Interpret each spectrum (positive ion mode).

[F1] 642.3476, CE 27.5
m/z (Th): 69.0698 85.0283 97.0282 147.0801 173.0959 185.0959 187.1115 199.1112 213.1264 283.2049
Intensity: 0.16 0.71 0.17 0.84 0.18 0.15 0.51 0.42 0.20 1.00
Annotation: Ion C32H52NO12+, likely [M+NH4]+ of C32H48O12; structure open. Class: Prenol lipids. Confidence 0.99.
Peaks:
m/z 283.2049 C20H27O+
m/z 213.1264 C15H17O+
m/z 199.1112 C14H15O+
m/z 187.1115 C13H15O+
m/z 185.0959 C13H13O+
m/z 173.0959 C12H13O+
m/z 147.0801 C10H11O+
m/z 97.0282 C5H5O2+
m/z 85.0283 C4H5O2+
m/z 69.0698 C5H9+

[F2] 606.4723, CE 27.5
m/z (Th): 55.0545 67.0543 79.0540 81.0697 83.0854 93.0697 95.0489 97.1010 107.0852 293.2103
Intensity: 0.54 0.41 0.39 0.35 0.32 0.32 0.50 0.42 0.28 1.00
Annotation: Ion C36H64NO6+, likely [M+NH4]+ of C36H60O6; structure open. Confidence 0.90.
Peaks:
m/z 293.2103 C18H29O3+
m/z 107.0852 C8H11+
m/z 97.1010 C7H13+
m/z 95.0489 C6H7O+
m/z 93.0697 C7H9+
m/z 83.0854 C6H11+
m/z 81.0697 C6H9+
m/z 79.0540 C6H7+
m/z 67.0543 C5H7+
m/z 55.0545 C4H7+

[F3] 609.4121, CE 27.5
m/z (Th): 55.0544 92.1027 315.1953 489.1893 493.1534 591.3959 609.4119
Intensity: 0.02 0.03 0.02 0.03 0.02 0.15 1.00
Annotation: Not annotated.

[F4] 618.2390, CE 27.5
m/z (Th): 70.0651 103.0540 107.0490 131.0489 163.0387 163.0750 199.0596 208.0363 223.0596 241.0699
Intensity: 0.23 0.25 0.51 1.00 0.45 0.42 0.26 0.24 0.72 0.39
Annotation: Level 4: C27H40NO15+.
Peaks:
m/z 241.0699 C11H13O6+
m/z 223.0596 C11H11O5+
m/z 208.0363 C10H8O5+•
m/z 199.0596 C9H11O5+
m/z 163.0750 C10H11O2+
m/z 163.0387 C9H7O3+
m/z 131.0489 C9H7O+
m/z 107.0490 C7H7O+
m/z 103.0540 C8H7+

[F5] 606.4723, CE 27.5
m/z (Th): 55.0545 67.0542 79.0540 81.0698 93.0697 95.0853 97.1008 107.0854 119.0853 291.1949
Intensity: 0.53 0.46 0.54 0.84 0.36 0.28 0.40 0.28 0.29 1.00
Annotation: Ion C36H64NO6+, likely [M+NH4]+ of C36H60O6; structure open. Confidence 0.94.
Peaks:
m/z 291.1949 C18H27O3+
m/z 119.0853 C9H11+
m/z 107.0854 C8H11+
m/z 97.1008 C7H13+
m/z 95.0853 C7H11+
m/z 93.0697 C7H9+
m/z 81.0698 C6H9+
m/z 79.0540 C6H7+
m/z 67.0542 C5H7+
m/z 55.0545 C4H7+

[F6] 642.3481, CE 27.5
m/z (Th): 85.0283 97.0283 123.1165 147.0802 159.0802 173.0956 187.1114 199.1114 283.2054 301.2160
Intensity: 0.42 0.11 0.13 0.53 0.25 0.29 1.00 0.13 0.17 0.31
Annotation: Ion C32H52NO12+, likely [M+NH4]+ of C32H48O12; structure open. Class: Prenol lipids. Confidence 0.99.
Peaks:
m/z 301.2160 C20H29O2+
m/z 283.2054 C20H27O+
m/z 199.1114 C14H15O+
m/z 187.1114 C13H15O+
m/z 173.0956 C12H13O+
m/z 159.0802 C11H11O+
m/z 147.0802 C10H11O+
m/z 123.1165 C9H15+
m/z 97.0283 C5H5O2+
m/z 85.0283 C4H5O2+

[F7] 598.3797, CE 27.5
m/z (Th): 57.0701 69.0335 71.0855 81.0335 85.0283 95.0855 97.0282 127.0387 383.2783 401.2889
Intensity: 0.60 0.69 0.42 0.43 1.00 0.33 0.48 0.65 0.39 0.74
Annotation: Ion C28H56NO12+, likely [M+NH4]+ of C28H52O12; structure open. Confidence 0.98.
Peaks:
m/z 401.2889 C22H41O6+
m/z 127.0387 C6H7O3+
m/z 97.0282 C5H5O2+
m/z 95.0855 C7H11+
m/z 85.0283 C4H5O2+
m/z 81.0335 C5H5O+
m/z 71.0855 C5H11+
m/z 69.0335 C4H5O+
m/z 57.0701 C4H9+

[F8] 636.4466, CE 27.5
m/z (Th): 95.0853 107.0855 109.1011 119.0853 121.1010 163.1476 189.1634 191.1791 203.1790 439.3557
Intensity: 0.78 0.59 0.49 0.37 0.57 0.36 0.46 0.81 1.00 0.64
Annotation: C36H58O8, [M+NH4]+, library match (level 2). SMILES CC1(C)CCC2(C(=O)OC3OC(CO)C(O)C(O)C3O)CCC3(C)C(=CCC4C5(C)CCC(O)C(C)(C)C5CCC43C)C2C1 Regioisomers cannot be ruled out by MS2. Compound class: Lipids and lipid-like molecules > Prenol lipids.
Peaks:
m/z 439.3557 C30H47O2+
m/z 203.1790 C15H23+
m/z 191.1791 C14H23+
m/z 189.1634 C14H21+
m/z 163.1476 C12H19+
m/z 121.1010 C9H13+
m/z 119.0853 C9H11+
m/z 109.1011 C8H13+
m/z 107.0855 C8H11+
m/z 95.0853 C7H11+

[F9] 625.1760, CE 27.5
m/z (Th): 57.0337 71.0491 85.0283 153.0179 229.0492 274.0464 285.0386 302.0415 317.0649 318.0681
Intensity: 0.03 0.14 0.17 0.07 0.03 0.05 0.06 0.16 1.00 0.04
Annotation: Ion formula C28H33O16+; adduct and structure open. Class: Flavonoids. Confidence 1.00.
Peaks:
m/z 317.0649 C16H13O7+
m/z 302.0415 C15H10O7+•
m/z 285.0386 C15H9O6+
m/z 153.0179 C7H5O4+
m/z 85.0283 C4H5O2+
m/z 71.0491 C4H7O+

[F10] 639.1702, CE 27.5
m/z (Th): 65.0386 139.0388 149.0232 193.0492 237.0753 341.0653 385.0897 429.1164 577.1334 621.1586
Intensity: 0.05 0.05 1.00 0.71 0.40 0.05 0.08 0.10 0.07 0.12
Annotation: Ion formula C32H31O14+; adduct and structure open. Class: Benzene and substituted derivatives. Confidence 0.99.
Peaks:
m/z 621.1586 C32H29O13+ (loss of H2O)
m/z 577.1334 C30H25O12+ (loss of C2H6O2)
m/z 429.1164 C22H21O9+
m/z 385.0897 C20H17O8+
m/z 341.0653 C18H13O7+
m/z 237.0753 C12H13O5+
m/z 193.0492 C10H9O4+
m/z 149.0232 C8H5O3+
m/z 139.0388 C7H7O3+
m/z 65.0386 C5H5+

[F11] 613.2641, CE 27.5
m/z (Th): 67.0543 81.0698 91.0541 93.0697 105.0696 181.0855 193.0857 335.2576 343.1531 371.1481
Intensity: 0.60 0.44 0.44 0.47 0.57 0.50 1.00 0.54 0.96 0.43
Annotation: Ion formula C33H41O11+; adduct and structure open. Confidence 0.96.
Peaks:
m/z 371.1481 C21H23O6+
m/z 343.1531 C20H23O5+
m/z 335.2576 C21H35O3+
m/z 193.0857 C11H13O3+
m/z 181.0855 C10H13O3+
m/z 105.0696 C8H9+
m/z 93.0697 C7H9+
m/z 91.0541 C7H7+
m/z 81.0698 C6H9+
m/z 67.0543 C5H7+

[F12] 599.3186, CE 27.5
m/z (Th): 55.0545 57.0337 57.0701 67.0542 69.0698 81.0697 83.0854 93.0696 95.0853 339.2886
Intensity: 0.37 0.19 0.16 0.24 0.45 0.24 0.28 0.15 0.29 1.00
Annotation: [M+H]+ of LPI 18:1, C27H51O12P. Confidence 0.94.
Peaks:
m/z 339.2886 C21H39O3+
m/z 95.0853 C7H11+
m/z 93.0696 C7H9+
m/z 83.0854 C6H11+
m/z 81.0697 C6H9+
m/z 69.0698 C5H9+
m/z 67.0542 C5H7+
m/z 57.0701 C4H9+
m/z 57.0337 C3H5O+
m/z 55.0545 C4H7+

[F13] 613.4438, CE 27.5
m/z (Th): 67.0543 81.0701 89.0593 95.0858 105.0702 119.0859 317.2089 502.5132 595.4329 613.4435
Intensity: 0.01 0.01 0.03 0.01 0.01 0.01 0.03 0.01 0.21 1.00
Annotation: Ion C36H62NaO6+, likely [M+Na]+ of C36H62O6; structure open. Confidence 0.90.
Peaks:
m/z 613.4435 C36H62NaO6+ precursor
m/z 595.4329 C36H60NaO5+ (loss of H2O)
m/z 317.2089 C18H30NaO3+
m/z 119.0859 C9H11+
m/z 105.0702 C8H9+
m/z 95.0858 C7H11+
m/z 81.0701 C6H9+
m/z 67.0543 C5H7+

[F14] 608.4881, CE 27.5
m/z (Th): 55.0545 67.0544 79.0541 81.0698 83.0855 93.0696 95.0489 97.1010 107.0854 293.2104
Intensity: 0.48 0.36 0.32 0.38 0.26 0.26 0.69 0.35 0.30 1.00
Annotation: Ion C36H66NO6+, likely [M+NH4]+ of C36H62O6; structure open. Confidence 0.94.
Peaks:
m/z 293.2104 C18H29O3+
m/z 107.0854 C8H11+
m/z 97.1010 C7H13+
m/z 95.0489 C6H7O+
m/z 93.0696 C7H9+
m/z 83.0855 C6H11+
m/z 81.0698 C6H9+
m/z 79.0541 C6H7+
m/z 67.0544 C5H7+
m/z 55.0545 C4H7+

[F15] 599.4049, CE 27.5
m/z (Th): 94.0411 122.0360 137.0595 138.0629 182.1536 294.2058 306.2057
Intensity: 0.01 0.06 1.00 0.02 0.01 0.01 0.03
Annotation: Ion formula C35H55N2O6+; adduct and structure open. Confidence 0.97.
Peaks:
m/z 137.0595 C8H9O2+

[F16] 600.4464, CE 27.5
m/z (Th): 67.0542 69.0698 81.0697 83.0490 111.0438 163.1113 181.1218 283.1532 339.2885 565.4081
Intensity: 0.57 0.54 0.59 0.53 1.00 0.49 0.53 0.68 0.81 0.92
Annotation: Ion C33H62NO8+, likely [M+NH4]+ of C33H58O8; structure open. Confidence 0.96.
Peaks:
m/z 565.4081 C33H57O7+ (loss of H2O + NH3)
m/z 339.2885 C21H39O3+
m/z 283.1532 C15H23O5+
m/z 181.1218 C11H17O2+
m/z 163.1113 C11H15O+
m/z 111.0438 C6H7O2+
m/z 83.0490 C5H7O+
m/z 81.0697 C6H9+
m/z 69.0698 C5H9+
m/z 67.0542 C5H7+

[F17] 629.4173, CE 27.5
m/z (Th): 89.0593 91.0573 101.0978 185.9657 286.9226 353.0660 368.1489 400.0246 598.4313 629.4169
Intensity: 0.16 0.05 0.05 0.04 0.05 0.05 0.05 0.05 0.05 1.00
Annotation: Unassigned.

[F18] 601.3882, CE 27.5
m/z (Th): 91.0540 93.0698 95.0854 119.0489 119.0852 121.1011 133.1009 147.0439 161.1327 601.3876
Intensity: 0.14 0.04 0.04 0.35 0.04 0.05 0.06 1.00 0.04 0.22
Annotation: Ion formula C39H53O5+; adduct and structure open. Confidence 0.92.
Peaks:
m/z 601.3876 C39H53O5+ precursor
m/z 147.0439 C9H7O2+
m/z 133.1009 C10H13+
m/z 121.1011 C9H13+
m/z 119.0852 C9H11+
m/z 119.0489 C8H7O+
m/z 95.0854 C7H11+
m/z 91.0540 C7H7+

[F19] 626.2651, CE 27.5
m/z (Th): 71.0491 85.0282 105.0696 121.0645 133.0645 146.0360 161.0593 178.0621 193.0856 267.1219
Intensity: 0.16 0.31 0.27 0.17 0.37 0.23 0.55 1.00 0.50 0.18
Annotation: Ion formula probably C26H44NO16+. Confidence 0.57.
Peaks:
m/z 267.1219 C14H19O5+
m/z 193.0856 C11H13O3+
m/z 178.0621 C10H10O3+•
m/z 161.0593 C10H9O2+
m/z 146.0360 C9H6O2+•
m/z 133.0645 C9H9O+
m/z 121.0645 C8H9O+
m/z 105.0696 C8H9+
m/z 85.0282 C4H5O2+
m/z 71.0491 C4H7O+

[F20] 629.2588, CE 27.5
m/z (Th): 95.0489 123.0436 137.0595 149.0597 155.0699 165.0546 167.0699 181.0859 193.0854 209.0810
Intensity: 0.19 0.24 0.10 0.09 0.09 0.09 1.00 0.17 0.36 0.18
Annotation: Ion formula C33H41O12+; adduct and structure open. Confidence 0.94.
Peaks:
m/z 209.0810 C11H13O4+
m/z 193.0854 C11H13O3+
m/z 181.0859 C10H13O3+
m/z 167.0699 C9H11O3+
m/z 165.0546 C9H9O3+
m/z 155.0699 C8H11O3+
m/z 149.0597 C9H9O2+
m/z 137.0595 C8H9O2+
m/z 123.0436 C7H7O2+
m/z 95.0489 C6H7O+

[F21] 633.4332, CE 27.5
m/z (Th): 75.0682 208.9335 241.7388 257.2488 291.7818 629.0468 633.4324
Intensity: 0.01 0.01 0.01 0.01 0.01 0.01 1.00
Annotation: Unassigned.

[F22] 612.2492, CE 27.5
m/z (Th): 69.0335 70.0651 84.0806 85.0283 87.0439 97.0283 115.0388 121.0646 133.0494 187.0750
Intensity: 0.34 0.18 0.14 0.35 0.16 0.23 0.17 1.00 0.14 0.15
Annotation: Ion formula C25H42NO16+; adduct and structure open. Confidence 0.99.
Peaks:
m/z 187.0750 C12H11O2+
m/z 133.0494 C5H9O4+
m/z 121.0646 C8H9O+
m/z 115.0388 C5H7O3+
m/z 97.0283 C5H5O2+
m/z 87.0439 C4H7O2+
m/z 85.0283 C4H5O2+
m/z 69.0335 C4H5O+

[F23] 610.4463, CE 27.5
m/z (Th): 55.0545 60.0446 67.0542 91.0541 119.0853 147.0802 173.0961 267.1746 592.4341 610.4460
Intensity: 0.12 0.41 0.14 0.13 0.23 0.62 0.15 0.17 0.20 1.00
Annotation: Ion formula C38H60NO5+; adduct and structure open. Confidence 0.95.
Peaks:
m/z 610.4460 C38H60NO5+ precursor
m/z 592.4341 C38H58NO4+ (loss of H2O)
m/z 267.1746 C19H23O+
m/z 173.0961 C12H13O+
m/z 147.0802 C10H11O+
m/z 119.0853 C9H11+
m/z 91.0541 C7H7+
m/z 67.0542 C5H7+
m/z 60.0446 C2H6NO+
m/z 55.0545 C4H7+

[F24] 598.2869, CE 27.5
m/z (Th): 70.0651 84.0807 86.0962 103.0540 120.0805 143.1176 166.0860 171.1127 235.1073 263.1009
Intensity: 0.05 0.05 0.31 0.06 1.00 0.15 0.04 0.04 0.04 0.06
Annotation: Ion C30H40N5O8+, likely [M+H]+ of C30H39N5O8; structure open. Class: Polypeptides. Confidence 0.92.
Peaks:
m/z 171.1127 C8H15N2O2+
m/z 143.1176 C7H15N2O+
m/z 120.0805 C8H10N+
m/z 103.0540 C8H7+
m/z 86.0962 C5H12N+
m/z 84.0807 C5H10N+
m/z 70.0651 C4H8N+
Ranked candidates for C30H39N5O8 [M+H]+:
CC(C)CC(NC(=O)CNC(=O)C(N)Cc1ccccc1)C(=O)NC(Cc1ccccc1)C(=O)NC(CC(=O)O)C(=O)O (in silico) 17%
something else 83%

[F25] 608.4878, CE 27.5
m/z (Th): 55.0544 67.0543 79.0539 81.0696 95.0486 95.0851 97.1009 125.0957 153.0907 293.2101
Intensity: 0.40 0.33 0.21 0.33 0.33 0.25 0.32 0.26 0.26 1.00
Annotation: Ion C36H66NO6+, likely [M+NH4]+ of C36H62O6; structure open. Confidence 0.93.
Peaks:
m/z 293.2101 C18H29O3+
m/z 153.0907 C9H13O2+
m/z 125.0957 C8H13O+
m/z 97.1009 C7H13+
m/z 95.0851 C7H11+
m/z 95.0486 C6H7O+
m/z 81.0696 C6H9+
m/z 79.0539 C6H7+
m/z 67.0543 C5H7+
m/z 55.0544 C4H7+

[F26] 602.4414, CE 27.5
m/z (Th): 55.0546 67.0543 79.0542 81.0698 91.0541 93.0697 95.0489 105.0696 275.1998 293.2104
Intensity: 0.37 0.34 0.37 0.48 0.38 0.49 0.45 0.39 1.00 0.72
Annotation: Ion formula C36H60NO6+; adduct and structure open. Confidence 0.98.
Peaks:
m/z 293.2104 C18H29O3+
m/z 275.1998 C18H27O2+
m/z 105.0696 C8H9+
m/z 95.0489 C6H7O+
m/z 93.0697 C7H9+
m/z 91.0541 C7H7+
m/z 81.0698 C6H9+
m/z 79.0542 C6H7+
m/z 67.0543 C5H7+
m/z 55.0546 C4H7+

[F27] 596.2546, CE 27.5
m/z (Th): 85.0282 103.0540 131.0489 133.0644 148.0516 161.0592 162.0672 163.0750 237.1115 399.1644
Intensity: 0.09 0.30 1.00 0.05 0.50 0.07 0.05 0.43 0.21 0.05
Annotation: Ion C25H42NO15+, likely [M+NH4]+ of C25H38O15; structure open. Confidence 0.98.
Peaks:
m/z 399.1644 C19H27O9+
m/z 237.1115 C13H17O4+
m/z 163.0750 C10H11O2+
m/z 161.0592 C10H9O2+
m/z 148.0516 C9H8O2+•
m/z 133.0644 C9H9O+
m/z 131.0489 C9H7O+
m/z 103.0540 C8H7+
m/z 85.0282 C4H5O2+

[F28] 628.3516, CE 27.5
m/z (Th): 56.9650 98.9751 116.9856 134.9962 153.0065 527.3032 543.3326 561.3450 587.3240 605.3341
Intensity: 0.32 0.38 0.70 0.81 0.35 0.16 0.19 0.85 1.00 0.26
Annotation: Unknown.

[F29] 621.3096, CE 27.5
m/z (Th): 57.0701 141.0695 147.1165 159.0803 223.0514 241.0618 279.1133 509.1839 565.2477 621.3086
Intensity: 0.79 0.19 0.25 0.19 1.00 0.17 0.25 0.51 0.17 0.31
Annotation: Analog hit: Bis (2,4-di-tert-butylphenyl) pentaerythritol diphosphite | CC(C)(C)c1ccc(OP2OCC3(CO2)COP(Oc2ccc(C(C)(C)C)cc2C(C)(C)C)OC3)c(C(C)(C)C)c1 | [M+H]+ | delta +15.9949 | +O. (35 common, 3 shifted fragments) That gives C33H50O7P2 ([M+H]+). Likely change: an extra oxygen (hydroxylated or oxidized form). Treat the relationship as a lead only.
Peaks:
m/z 621.3086 C33H51O7P2+ precursor
m/z 509.1839 C25H35O7P2+
m/z 279.1133 C15H20O3P+
m/z 241.0618 C11H14O4P+
m/z 223.0514 C11H12O3P+
m/z 159.0803 C11H11O+
m/z 147.1165 C11H15+
m/z 141.0695 C11H9+
m/z 57.0701 C4H9+

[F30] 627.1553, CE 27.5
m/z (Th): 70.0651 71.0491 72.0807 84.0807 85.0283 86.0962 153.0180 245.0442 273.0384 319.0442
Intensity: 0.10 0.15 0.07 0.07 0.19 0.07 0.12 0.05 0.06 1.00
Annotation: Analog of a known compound (CC1OC(OCC2OC(Oc3c(-c4cccc(O)c4O)oc4cc(O)cc(O)c4c3=O)C(O)C(O)C2O)C(O)C(O)C1O); mass difference +15.9949, +O. (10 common, 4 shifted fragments) That gives C27H30O17 ([M+H]+). Probably an extra oxygen (hydroxylated or oxidized form); the site is not known. The formula is firmer than the structure.
Peaks:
m/z 319.0442 C15H11O8+
m/z 273.0384 C14H9O6+
m/z 245.0442 C13H9O5+
m/z 153.0180 C7H5O4+
m/z 85.0283 C4H5O2+
m/z 71.0491 C4H7O+

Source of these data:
Organism listed for the study: Manihot esculenta
Instrument: Q Exactive
Project: Reference metabolome of Manihot esculenta, several tissues, redundant spectra removed
